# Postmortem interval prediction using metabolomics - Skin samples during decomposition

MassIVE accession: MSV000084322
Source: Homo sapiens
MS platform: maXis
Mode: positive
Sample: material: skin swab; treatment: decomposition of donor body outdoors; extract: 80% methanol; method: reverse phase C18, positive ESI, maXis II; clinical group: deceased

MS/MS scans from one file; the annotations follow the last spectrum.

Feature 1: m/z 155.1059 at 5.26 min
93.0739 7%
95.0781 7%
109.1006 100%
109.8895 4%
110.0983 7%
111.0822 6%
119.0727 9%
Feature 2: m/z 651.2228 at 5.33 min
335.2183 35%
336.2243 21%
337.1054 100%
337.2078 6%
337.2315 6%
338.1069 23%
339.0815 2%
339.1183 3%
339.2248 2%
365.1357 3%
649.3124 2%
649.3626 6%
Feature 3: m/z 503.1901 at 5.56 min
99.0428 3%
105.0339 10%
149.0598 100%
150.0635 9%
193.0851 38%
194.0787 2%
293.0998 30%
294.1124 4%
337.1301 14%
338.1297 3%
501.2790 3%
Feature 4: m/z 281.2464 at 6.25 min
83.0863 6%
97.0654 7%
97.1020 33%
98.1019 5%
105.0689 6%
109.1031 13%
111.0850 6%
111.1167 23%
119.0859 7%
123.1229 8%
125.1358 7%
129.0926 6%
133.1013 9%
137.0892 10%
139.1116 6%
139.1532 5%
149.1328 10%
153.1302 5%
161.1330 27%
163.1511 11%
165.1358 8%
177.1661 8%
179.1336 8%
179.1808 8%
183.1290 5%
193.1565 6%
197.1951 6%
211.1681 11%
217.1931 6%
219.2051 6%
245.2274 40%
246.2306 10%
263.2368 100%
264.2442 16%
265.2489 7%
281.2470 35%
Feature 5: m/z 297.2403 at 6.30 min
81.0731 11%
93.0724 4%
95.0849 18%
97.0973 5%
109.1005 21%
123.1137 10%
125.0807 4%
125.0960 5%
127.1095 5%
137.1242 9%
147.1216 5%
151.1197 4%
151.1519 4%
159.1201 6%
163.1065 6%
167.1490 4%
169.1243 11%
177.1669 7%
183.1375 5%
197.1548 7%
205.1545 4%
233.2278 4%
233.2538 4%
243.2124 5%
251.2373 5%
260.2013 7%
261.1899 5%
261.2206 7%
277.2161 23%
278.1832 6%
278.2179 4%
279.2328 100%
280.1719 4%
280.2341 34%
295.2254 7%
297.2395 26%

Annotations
1 (155.1059): Likely formula C9H14O2 ([M+H]+, ion C9H15O2+). (p = 0.91).
Assigned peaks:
  109.1006 C8H13+ loss of CH2O2
  111.0822 C7H11O+ loss of C2H4O
2 (651.2228): Composition C36H36NaO10+; not identified further.
3 (503.1901): Likely formula C26H30O10 ([M+H]+, ion C26H31O10+). Likely class: Benzene and substituted derivatives.
Assigned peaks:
  105.0339 C7H5O+
  149.0598 C9H9O2+
  193.0851 C11H13O3+
  293.0998 C15H17O6+
  337.1301 C17H21O7+ loss of C9H10O3
Ranked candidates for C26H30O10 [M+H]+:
  O=C(CCC(=O)OCCOCCOC(=O)c1ccccc1)OCCOCCOC(=O)c1ccccc1 (in silico) (0.22)
  not listed (0.78)
4 (281.2464): Composition C18H33O2+; not identified further.
Assigned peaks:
  83.0863 C6H11+ loss of C12H22O2
  97.0654 C6H9O+ loss of C12H24O
  97.1020 C7H13+ loss of C11H20O2
  105.0689 C8H9+ loss of C10H24O2
  111.1167 C8H15+ loss of C10H18O2
  119.0859 C9H11+ loss of C9H22O2
  129.0926 C7H13O2+ loss of C11H20
  133.1013 C10H13+ loss of C8H20O2
  139.1116 C9H15O+ loss of C9H18O
  149.1328 C11H17+ loss of C7H16O2
  179.1808 C13H23+ loss of C5H10O2
  211.1681 C13H23O2+ loss of C5H10
  217.1931 C16H25+ loss of C2H8O2
  245.2274 C18H29+ loss of 2 H2O
  263.2368 C18H31O+ loss of H2O
  281.2470 precursor
5 (297.2403): Composition C18H33O3+; not identified further.
Assigned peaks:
  95.0849 C7H11+
  109.1005 C8H13+ loss of C10H20O3
  125.0960 C8H13O+ loss of C10H20O2
  169.1243 C10H17O2+ loss of C8H16O
  183.1375 C11H19O2+ loss of C7H14O
  197.1548 C12H21O2+ loss of C6H12O
  233.2278 C17H29+ loss of CH2O2 + H2O
  243.2124 C18H27+ loss of 3 H2O
  251.2373 C17H31O+ loss of CH2O2
  261.2206 C18H29O+ loss of 2 H2O
  279.2328 C18H31O2+ loss of H2O
  297.2395 precursor
